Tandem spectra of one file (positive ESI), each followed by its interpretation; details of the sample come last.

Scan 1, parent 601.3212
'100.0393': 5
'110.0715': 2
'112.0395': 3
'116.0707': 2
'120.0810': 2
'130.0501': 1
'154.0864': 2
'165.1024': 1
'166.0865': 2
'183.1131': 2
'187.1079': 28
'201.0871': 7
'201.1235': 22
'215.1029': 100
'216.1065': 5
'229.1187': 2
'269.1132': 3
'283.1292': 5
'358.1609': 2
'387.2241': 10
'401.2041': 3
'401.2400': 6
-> Ion C26H45N6O10+, likely [M+H]+ of C26H44N6O10; structure open. Class: Macrolactams. Confidence 0.95. It comes off at 3.5 min.

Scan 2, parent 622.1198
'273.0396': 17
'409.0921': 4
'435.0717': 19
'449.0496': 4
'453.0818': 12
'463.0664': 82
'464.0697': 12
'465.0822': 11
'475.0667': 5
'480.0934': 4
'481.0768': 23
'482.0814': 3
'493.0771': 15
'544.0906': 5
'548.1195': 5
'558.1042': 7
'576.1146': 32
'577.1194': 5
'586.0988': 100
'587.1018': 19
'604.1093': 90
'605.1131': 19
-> Ion C30H24NO14+, likely [M+H]+ of C30H23NO14; structure open. Confidence 0.92. It comes off at 4.3 min.

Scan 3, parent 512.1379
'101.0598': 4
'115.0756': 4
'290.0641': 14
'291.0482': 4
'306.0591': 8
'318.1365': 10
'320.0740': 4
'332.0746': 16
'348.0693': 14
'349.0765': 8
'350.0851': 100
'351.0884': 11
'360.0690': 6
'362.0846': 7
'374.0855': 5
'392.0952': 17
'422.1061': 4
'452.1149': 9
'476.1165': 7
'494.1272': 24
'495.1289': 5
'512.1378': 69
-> Composition C20H27NNaO13+; not identified further. Confidence 0.95. It comes off at 4.3 min.

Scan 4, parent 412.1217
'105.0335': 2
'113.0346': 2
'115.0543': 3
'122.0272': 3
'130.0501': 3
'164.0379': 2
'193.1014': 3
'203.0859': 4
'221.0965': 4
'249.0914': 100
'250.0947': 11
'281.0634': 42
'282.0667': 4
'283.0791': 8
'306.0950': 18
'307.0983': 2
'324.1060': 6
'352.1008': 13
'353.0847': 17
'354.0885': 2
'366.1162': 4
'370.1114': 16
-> Ion C22H22NO5S+, likely [M+H]+ of C22H21NO5S; structure open. Confidence 0.99. It comes off at 4.4 min.

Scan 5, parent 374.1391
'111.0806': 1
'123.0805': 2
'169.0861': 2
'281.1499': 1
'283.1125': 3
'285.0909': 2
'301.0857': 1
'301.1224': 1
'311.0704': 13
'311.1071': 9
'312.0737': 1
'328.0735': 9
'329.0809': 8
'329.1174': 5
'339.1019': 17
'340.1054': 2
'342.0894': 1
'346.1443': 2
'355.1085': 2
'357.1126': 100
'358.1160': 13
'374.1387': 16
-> Ion formula probably C23H20NO4+. Confidence 0.81. It comes off at 4.4 min.

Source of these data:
Organism or sample type: Streptomyces sp.
Mass spectrometer: Q Exactive
Sample: extract: methanol; material: culture extract; time: 14 days; medium: ISP-2 agar; method: C18 reversed phase, positive mode DDA, Q Exactive
Data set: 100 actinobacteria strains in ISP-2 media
